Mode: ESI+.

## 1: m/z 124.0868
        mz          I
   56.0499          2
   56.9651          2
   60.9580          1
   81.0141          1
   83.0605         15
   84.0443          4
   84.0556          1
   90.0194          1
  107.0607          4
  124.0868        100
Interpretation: Composition C6H10N3+; not identified further. (p = 1.00). Retention time: 14.7 min. Energy setting: 40.
Assigned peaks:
- 124.0868: C6H10N3+ (precursor)
- 107.0607: C6H7N2+ loss of NH3
- 84.0556: C3H6N3+ loss of C3H4
- 83.0605: C4H7N2+ loss of C2H3N
- 56.0499: C3H6N+ loss of C3H4N2

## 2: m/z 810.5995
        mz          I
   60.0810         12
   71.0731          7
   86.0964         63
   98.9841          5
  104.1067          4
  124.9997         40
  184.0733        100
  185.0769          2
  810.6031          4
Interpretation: Fragments are those of a phosphatidylcholine. Mass fits PC 38:4, C46H84NO8P, as [M+H]+. Retention time: 14.7 min. Energy setting: 40.
Assigned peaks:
- 810.6031: C46H85NO8P+ (precursor)
- 184.0733: C5H15NO4P+
- 124.9997: C2H6O4P+
- 98.9841: H4O4P+
- 86.0964: C5H12N+
- 60.0810: C3H10N+

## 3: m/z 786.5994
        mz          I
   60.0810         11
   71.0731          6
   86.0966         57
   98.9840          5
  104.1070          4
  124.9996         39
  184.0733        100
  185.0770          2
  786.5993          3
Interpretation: [M+H]+ of PC 36:2, C44H84NO8P (rule-based lipid annotation). Sum composition; the individual chains are not resolved. Retention time: 14.8 min. Energy setting: 40.
Assigned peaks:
- 786.5993: C44H85NO8P+ (precursor)
- 184.0733: C5H15NO4P+
- 124.9996: C2H6O4P+
- 98.9840: H4O4P+
- 86.0966: C5H12N+
- 60.0810: C3H10N+

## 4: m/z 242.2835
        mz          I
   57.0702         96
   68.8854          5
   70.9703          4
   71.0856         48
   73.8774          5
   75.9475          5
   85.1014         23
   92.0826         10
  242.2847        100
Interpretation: Composition C16H36N+; not identified further. Class: Organonitrogen compounds. (p = 1.00). Retention time: 14.8 min. Energy setting: 40.
Assigned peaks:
- 242.2847: C16H36N+ (precursor)
- 85.1014: C6H13+
- 71.0856: C5H11+
- 57.0702: C4H9+

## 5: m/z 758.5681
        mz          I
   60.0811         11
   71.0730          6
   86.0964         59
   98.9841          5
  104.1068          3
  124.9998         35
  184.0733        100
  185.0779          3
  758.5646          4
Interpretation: Fragments are those of a phosphatidylcholine. Mass fits PC 34:2, C42H80NO8P, as [M+H]+. Retention time: 14.8 min. Energy setting: 40.
Assigned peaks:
- 758.5646: C42H81NO8P+ (precursor)
- 184.0733: C5H15NO4P+
- 124.9998: C2H6O4P+
- 98.9841: H4O4P+
- 86.0964: C5H12N+
- 60.0811: C3H10N+

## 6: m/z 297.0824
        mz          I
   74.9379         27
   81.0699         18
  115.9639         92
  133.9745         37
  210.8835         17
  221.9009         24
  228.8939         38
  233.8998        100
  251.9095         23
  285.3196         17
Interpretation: Not annotated. Retention time: 14.8 min. Energy setting: 40.

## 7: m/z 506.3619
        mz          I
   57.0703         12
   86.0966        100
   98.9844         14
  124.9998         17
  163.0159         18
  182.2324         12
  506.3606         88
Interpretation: Composition C26H53NO6P+; not identified further. (p = 1.00). Retention time: 14.8 min. Energy setting: 40.
Assigned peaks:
- 506.3606: C26H53NO6P+ (precursor)
- 163.0159: C5H8O4P+
- 124.9998: C2H6O4P+
- 98.9844: H4O4P+
- 86.0966: C5H12N+
- 57.0703: C4H9+

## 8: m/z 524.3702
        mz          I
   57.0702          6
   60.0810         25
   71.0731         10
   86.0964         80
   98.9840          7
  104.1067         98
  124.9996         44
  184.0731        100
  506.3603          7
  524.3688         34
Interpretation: lysophosphatidylcholine; LPC 18:0; C26H54NO7P; [M+H]+. Retention time: 14.9 min. Energy setting: 40.
Assigned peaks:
- 524.3688: C26H55NO7P+ (precursor)
- 506.3603: C26H53NO6P+ loss of H2O
- 184.0731: C5H15NO4P+
- 124.9996: C2H6O4P+
- 104.1067: C5H14NO+
- 98.9840: H4O4P+
- 86.0964: C5H12N+
- 60.0810: C3H10N+
- 57.0702: C4H9+

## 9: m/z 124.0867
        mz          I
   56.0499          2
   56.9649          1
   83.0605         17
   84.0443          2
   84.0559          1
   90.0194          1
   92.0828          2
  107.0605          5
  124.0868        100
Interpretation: Composition C6H10N3+; not identified further. Class: Diazines. (p = 1.00). Retention time: 14.9 min. Energy setting: 40.
Assigned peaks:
- 124.0868: C6H10N3+ (precursor)
- 107.0605: C6H7N2+ loss of NH3
- 84.0559: C3H6N3+ loss of C3H4
- 83.0605: C4H7N2+ loss of C2H3N
- 56.0499: C3H6N+ loss of C3H4N2

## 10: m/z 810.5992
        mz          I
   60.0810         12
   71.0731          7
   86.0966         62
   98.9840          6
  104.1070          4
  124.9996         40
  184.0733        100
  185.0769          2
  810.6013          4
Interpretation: phosphatidylcholine; PC 38:4; C46H84NO8P; [M+H]+. Retention time: 14.9 min. Energy setting: 40.
Assigned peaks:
- 810.6013: C46H85NO8P+ (precursor)
- 184.0733: C5H15NO4P+
- 124.9996: C2H6O4P+
- 98.9840: H4O4P+
- 86.0966: C5H12N+
- 60.0810: C3H10N+

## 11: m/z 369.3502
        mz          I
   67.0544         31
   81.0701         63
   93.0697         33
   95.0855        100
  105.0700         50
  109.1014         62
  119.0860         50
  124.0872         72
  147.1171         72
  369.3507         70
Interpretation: Composition C27H45+; not identified further. (p = 1.00). Retention time: 14.9 min. Energy setting: 40.
Possible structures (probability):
- Cholestan-3-One, CC(C)CCCC(C)C1CCC2C3CCC4CC(=O)CCC4(C)C3CCC12C as [M+H-H2O]+, p=0.18
- 5-beta-cholestan-3-beta,6-beta-diol, CC(C)CCCC(C)C1CCC2C3CC(O)C4CC(O)CCC4(C)C3CCC12C as [M+H-2H2O]+, p=0.07
- 5beta-cholestane-3alpha,7alpha-diol, CC(C)CCCC(C)C1CCC2C3C(O)CC4CC(O)CCC4(C)C3CCC12C as [M+H-2H2O]+, p=0.06
- 5alpha-Hydroxycholesterol, CC(C)CCCC(C)C1CCC2C3CCC4(O)CC(O)CCC4(C)C3CCC12C as [M+H-2H2O]+, p=0.06
- CC(C)CCCC(C)C1CCC2C3CCC4CC(O)CC(O)C4(C)C3CCC12C as [M+H-2H2O]+, p=0.05
- something else, p=0.58
Assigned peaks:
- 369.3507: C27H45+ (precursor)
- 147.1171: C11H15+
- 119.0860: C9H11+
- 109.1014: C8H13+
- 105.0700: C8H9+
- 95.0855: C7H11+
- 93.0697: C7H9+
- 81.0701: C6H9+
- 67.0544: C5H7+

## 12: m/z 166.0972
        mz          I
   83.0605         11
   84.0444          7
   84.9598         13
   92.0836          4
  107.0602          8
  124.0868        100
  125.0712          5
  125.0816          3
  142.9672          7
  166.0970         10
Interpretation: C8H12N3O+; most likely C8H11N3O as [M+H]+. No structure assigned. (p = 0.84). Retention time: 14.9 min. Energy setting: 40.
Assigned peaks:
- 166.0970: C8H12N3O+ (precursor)
- 125.0712: C6H9N2O+ loss of C2H3N
- 124.0868: C6H10N3+ loss of C2H2O
- 107.0602: C6H7N2+ loss of C2H5NO
- 84.0444: C4H6NO+ loss of C4H6N2
- 83.0605: C4H7N2+ loss of C4H5NO

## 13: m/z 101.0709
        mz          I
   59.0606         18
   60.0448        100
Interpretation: Composition C4H9N2O+; not identified further. (p = 1.00). Retention time: 15.0 min. Energy setting: 40.
Assigned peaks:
- 60.0448: C2H6NO+ loss of C2H3N
- 59.0606: C2H7N2+ loss of C2H2O

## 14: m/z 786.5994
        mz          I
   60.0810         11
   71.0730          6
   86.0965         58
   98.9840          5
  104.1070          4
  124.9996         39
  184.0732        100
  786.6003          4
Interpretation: Fragments are those of a phosphatidylcholine. Mass fits PC 36:2, C44H84NO8P, as [M+H]+. Retention time: 15.0 min. Energy setting: 40.
Assigned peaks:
- 786.6003: C44H85NO8P+ (precursor)
- 184.0732: C5H15NO4P+
- 124.9996: C2H6O4P+
- 98.9840: H4O4P+
- 86.0965: C5H12N+
- 60.0810: C3H10N+

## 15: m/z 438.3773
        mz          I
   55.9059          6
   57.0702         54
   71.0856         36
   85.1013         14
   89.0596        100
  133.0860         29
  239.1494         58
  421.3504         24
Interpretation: C23H52NO6+; most likely C23H48O6 as [M+NH4]+. No structure assigned. Class: Organooxygen compounds. (p = 0.98). Retention time: 15.0 min. Energy setting: 40.
Possible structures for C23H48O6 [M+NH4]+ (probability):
- 2-[2-[2-[2-(2-tridecoxyethoxy)ethoxy]ethoxy]ethoxy]ethanol, CCCCCCCCCCCCCOCCOCCOCCOCCOCCO, p=0.30
- something else, p=0.70
Assigned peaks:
- 239.1494: C10H23O6+
- 85.1013: C6H13+
- 71.0856: C5H11+
- 57.0702: C4H9+

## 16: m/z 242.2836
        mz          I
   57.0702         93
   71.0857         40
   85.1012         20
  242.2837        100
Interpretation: Composition C16H36N+; not identified further. (p = 1.00). Retention time: 15.0 min. Energy setting: 40.
Assigned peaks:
- 242.2837: C16H36N+ (precursor)
- 85.1012: C6H13+
- 71.0857: C5H11+
- 57.0702: C4H9+

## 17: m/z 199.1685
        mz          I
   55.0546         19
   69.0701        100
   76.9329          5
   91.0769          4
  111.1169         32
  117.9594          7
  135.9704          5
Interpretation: Composition C12H23O2+; not identified further. (p = 1.00). Retention time: 15.0 min. Energy setting: 40.
Possible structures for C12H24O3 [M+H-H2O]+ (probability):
- CC(C)C(=O)OCC(C)(C)C(O)C(C)C, p=0.16
- something else, p=0.84
Assigned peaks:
- 111.1169: C8H15+ loss of C4H8O2
- 69.0701: C5H9+
- 55.0546: C4H7+

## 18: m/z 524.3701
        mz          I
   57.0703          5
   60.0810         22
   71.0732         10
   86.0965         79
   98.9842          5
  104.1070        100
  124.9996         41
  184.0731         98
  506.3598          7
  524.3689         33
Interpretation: lysophosphatidylcholine; LPC 18:0; C26H54NO7P; [M+H]+. Retention time: 15.0 min. Energy setting: 40.
Assigned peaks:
- 524.3689: C26H55NO7P+ (precursor)
- 506.3598: C26H53NO6P+ loss of H2O
- 184.0731: C5H15NO4P+
- 124.9996: C2H6O4P+
- 104.1070: C5H14NO+
- 98.9842: H4O4P+
- 86.0965: C5H12N+
- 60.0810: C3H10N+
- 57.0703: C4H9+

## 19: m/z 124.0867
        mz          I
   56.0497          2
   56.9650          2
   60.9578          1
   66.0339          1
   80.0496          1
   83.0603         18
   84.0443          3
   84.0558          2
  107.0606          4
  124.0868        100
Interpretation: Composition C6H10N3+; not identified further. (p = 1.00). Retention time: 15.1 min. Energy setting: 40.
Assigned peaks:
- 124.0868: C6H10N3+ (precursor)
- 107.0606: C6H7N2+ loss of NH3
- 84.0558: C3H6N3+ loss of C3H4
- 83.0603: C4H7N2+ loss of C2H3N
- 80.0496: C5H6N+ loss of CH4N2
- 66.0339: C4H4N+ loss of C2H6N2
- 56.0497: C3H6N+ loss of C3H4N2

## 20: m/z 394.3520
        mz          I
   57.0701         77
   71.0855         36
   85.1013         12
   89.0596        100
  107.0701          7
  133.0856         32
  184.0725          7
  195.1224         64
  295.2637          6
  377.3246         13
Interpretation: C21H48NO5+; most likely C21H44O5 as [M+NH4]+. No structure assigned. (p = 0.97). Retention time: 15.1 min. Energy setting: 40.
Possible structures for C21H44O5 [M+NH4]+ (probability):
- 2-[2-[2-(2-tridecoxyethoxy)ethoxy]ethoxy]ethanol, CCCCCCCCCCCCCOCCOCCOCCOCCO, p=0.30
- 2-[2-[2-[2-(11-methyldodecoxy)ethoxy]ethoxy]ethoxy]ethanol, CC(C)CCCCCCCCCCOCCOCCOCCOCCO, p=0.05
- something else, p=0.65
Assigned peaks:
- 295.2637: C19H35O2+ loss of C2H13NO3
- 195.1224: C8H19O5+
- 107.0701: C4H11O3+
- 85.1013: C6H13+
- 71.0855: C5H11+
- 57.0701: C4H9+

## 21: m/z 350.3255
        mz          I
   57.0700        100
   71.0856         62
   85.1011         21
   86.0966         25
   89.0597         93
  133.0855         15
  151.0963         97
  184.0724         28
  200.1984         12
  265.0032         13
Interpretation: Composition C19H44NO4+; not identified further. (p = 1.00). Retention time: 15.1 min. Energy setting: 40.
Assigned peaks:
- 151.0963: C6H15O4+
- 85.1011: C6H13+
- 71.0856: C5H11+
- 57.0700: C4H9+

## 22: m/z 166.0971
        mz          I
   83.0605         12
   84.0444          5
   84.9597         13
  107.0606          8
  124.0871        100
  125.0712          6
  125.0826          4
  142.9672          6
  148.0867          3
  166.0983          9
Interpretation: C8H12N3O+; most likely C8H11N3O as [M+H]+. No structure assigned. (p = 0.84). Retention time: 15.1 min. Energy setting: 40.
Assigned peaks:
- 166.0983: C8H12N3O+ (precursor)
- 125.0712: C6H9N2O+ loss of C2H3N
- 124.0871: C6H10N3+ loss of C2H2O
- 107.0606: C6H7N2+ loss of C2H5NO
- 84.0444: C4H6NO+ loss of C4H6N2
- 83.0605: C4H7N2+ loss of C4H5NO

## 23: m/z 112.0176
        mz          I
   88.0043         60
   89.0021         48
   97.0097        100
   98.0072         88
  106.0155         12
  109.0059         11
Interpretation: No annotation. Retention time: 15.1 min. Energy setting: 40.

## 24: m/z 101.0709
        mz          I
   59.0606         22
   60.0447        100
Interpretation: Composition C4H9N2O+; not identified further. (p = 1.00). Retention time: 15.1 min. Energy setting: 40.
Assigned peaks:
- 60.0447: C2H6NO+ loss of C2H3N
- 59.0606: C2H7N2+ loss of C2H2O

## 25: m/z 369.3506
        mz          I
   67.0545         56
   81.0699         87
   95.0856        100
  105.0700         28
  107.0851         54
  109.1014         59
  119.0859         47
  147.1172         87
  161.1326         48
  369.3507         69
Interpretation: Composition C27H45+; not identified further. (p = 1.00). Retention time: 15.2 min. Energy setting: 40.
Assigned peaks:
- 369.3507: C27H45+ (precursor)
- 161.1326: C12H17+
- 147.1172: C11H15+
- 119.0859: C9H11+
- 109.1014: C8H13+
- 107.0851: C8H11+
- 105.0700: C8H9+
- 95.0856: C7H11+
- 81.0699: C6H9+
- 67.0545: C5H7+

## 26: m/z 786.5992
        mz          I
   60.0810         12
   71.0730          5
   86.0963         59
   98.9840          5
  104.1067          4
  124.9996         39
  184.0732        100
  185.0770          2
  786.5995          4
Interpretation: Fragments are those of a phosphatidylcholine. Mass fits PC 36:2, C44H84NO8P, as [M+H]+. Retention time: 15.2 min. Energy setting: 40.
Assigned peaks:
- 786.5995: C44H85NO8P+ (precursor)
- 184.0732: C5H15NO4P+
- 124.9996: C2H6O4P+
- 98.9840: H4O4P+
- 86.0963: C5H12N+
- 60.0810: C3H10N+

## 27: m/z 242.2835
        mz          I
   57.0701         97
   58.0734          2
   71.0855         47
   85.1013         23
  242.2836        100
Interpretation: Composition C16H36N+; not identified further. (p = 1.00). Retention time: 15.2 min. Energy setting: 40.
Assigned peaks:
- 242.2836: C16H36N+ (precursor)
- 85.1013: C6H13+
- 71.0855: C5H11+
- 57.0701: C4H9+

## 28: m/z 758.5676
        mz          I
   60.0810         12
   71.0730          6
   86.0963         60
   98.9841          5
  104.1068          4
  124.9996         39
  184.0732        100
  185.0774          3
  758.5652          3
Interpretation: phosphatidylcholine; PC 34:2; C42H80NO8P; [M+H]+. Sum composition; the individual chains are not resolved. Retention time: 15.2 min. Energy setting: 40.
Assigned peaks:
- 758.5652: C42H81NO8P+ (precursor)
- 184.0732: C5H15NO4P+
- 124.9996: C2H6O4P+
- 104.1068: C5H14NO+
- 98.9841: H4O4P+
- 86.0963: C5H12N+
- 60.0810: C3H10N+

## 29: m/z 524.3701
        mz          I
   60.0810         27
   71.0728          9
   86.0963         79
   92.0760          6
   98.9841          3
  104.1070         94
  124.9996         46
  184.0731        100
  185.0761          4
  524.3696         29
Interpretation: LPC 18:0, C26H54NO7P, [M+H]+; lysophosphatidylcholine by its class-specific fragments. Branching and the place of the chain on the backbone are not determined. Retention time: 15.2 min. Energy setting: 40.
Assigned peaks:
- 524.3696: C26H55NO7P+ (precursor)
- 184.0731: C5H15NO4P+
- 124.9996: C2H6O4P+
- 104.1070: C5H14NO+
- 86.0963: C5H12N+
- 60.0810: C3H10N+

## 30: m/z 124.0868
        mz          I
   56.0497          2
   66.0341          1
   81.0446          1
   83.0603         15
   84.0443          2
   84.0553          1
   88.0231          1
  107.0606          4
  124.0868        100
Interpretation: Composition C6H10N3+; not identified further. Class: Diazines. (p = 1.00). Retention time: 15.2 min. Energy setting: 40.
Assigned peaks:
- 124.0868: C6H10N3+ (precursor)
- 107.0606: C6H7N2+ loss of NH3
- 84.0553: C3H6N3+ loss of C3H4
- 83.0603: C4H7N2+ loss of C2H3N
- 81.0446: C4H5N2+ loss of C2H5N
- 66.0341: C4H4N+ loss of C2H6N2
- 56.0497: C3H6N+ loss of C3H4N2

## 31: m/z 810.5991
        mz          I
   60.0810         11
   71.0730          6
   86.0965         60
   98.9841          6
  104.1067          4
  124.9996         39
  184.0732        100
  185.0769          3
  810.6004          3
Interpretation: Lipid: PC 38:4 (C46H84NO8P, [M+H]+). Only the total of carbons and double bonds is known. Retention time: 15.3 min. Energy setting: 40.
Assigned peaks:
- 810.6004: C46H85NO8P+ (precursor)
- 184.0732: C5H15NO4P+
- 124.9996: C2H6O4P+
- 98.9841: H4O4P+
- 86.0965: C5H12N+
- 60.0810: C3H10N+

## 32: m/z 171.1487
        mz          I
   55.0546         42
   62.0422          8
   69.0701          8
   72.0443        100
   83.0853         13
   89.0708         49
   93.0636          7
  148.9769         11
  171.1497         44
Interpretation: C9H19N2O+; most likely C9H18N2O as [M+H]+. No structure assigned. (p = 0.88). Retention time: 15.3 min. Energy setting: 40.
Possible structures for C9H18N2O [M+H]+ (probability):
- 3-Cyclohexyl-1,1-dimethylurea, CN(C)C(=O)NC1CCCCC1, p=0.27
- something else, p=0.73
Assigned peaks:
- 171.1497: C9H19N2O+ (precursor)
- 89.0708: C3H9N2O+ loss of C6H10
- 83.0853: C6H11+ loss of C3H8N2O
- 72.0443: C3H6NO+ loss of C6H13N
- 69.0701: C5H9+
- 55.0546: C4H7+

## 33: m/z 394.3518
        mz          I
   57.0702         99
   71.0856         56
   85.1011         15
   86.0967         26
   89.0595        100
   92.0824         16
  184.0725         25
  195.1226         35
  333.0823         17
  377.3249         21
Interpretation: Composition C21H48NO5+; not identified further. Class: Organooxygen compounds. (p = 0.99). Retention time: 15.3 min. Energy setting: 40.
Assigned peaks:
- 377.3249: C21H45O5+ loss of NH3
- 195.1226: C8H19O5+
- 85.1011: C6H13+
- 71.0856: C5H11+
- 57.0702: C4H9+

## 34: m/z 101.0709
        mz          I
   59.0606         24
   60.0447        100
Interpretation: Composition C4H9N2O+; not identified further. (p = 1.00). Retention time: 15.3 min. Energy setting: 40.
Assigned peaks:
- 60.0447: C2H6NO+ loss of C2H3N
- 59.0606: C2H7N2+ loss of C2H2O

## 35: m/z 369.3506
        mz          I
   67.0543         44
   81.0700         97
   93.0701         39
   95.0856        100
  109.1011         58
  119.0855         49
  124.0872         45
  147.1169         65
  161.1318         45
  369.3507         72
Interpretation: Composition C27H45+; not identified further. (p = 1.00). Retention time: 15.3 min. Energy setting: 40.
Assigned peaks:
- 369.3507: C27H45+ (precursor)
- 161.1318: C12H17+
- 147.1169: C11H15+
- 119.0855: C9H11+
- 109.1011: C8H13+
- 95.0856: C7H11+
- 93.0701: C7H9+
- 81.0700: C6H9+
- 67.0543: C5H7+

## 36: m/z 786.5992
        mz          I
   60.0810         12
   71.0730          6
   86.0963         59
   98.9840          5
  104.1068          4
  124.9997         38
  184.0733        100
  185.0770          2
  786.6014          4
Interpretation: Lipid: PC 36:2 (C44H84NO8P, [M+H]+). Only the total of carbons and double bonds is known. Retention time: 15.4 min. Energy setting: 40.
Assigned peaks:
- 786.6014: C44H85NO8P+ (precursor)
- 184.0733: C5H15NO4P+
- 124.9997: C2H6O4P+
- 98.9840: H4O4P+
- 86.0963: C5H12N+
- 60.0810: C3H10N+

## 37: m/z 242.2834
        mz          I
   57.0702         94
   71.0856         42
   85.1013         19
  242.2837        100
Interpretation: Composition C16H36N+; not identified further. (p = 1.00). Retention time: 15.4 min. Energy setting: 40.
Assigned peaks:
- 242.2837: C16H36N+ (precursor)
- 85.1013: C6H13+
- 71.0856: C5H11+
- 57.0702: C4H9+

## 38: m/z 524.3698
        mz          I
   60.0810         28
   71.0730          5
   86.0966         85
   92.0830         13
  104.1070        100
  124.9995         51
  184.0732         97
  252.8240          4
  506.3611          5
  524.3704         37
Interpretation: Level 3: LPC 18:0 | C26H54NO7P | [M+H]+. The spectrum gives chain length, not branching or attachment site. Retention time: 15.4 min. Energy setting: 40.
Assigned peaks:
- 524.3704: C26H55NO7P+ (precursor)
- 506.3611: C26H53NO6P+ loss of H2O
- 184.0732: C5H15NO4P+
- 124.9995: C2H6O4P+
- 104.1070: C5H14NO+
- 86.0966: C5H12N+
- 60.0810: C3H10N+

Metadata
Sample origin: Canis lupus familiaris
Acquired on: Thermo Q Exactive Orbitrap
Sample: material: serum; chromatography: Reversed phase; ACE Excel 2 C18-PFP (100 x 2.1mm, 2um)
Title: Canine Diabetes - Preliminary Evaluation of Testing Methods
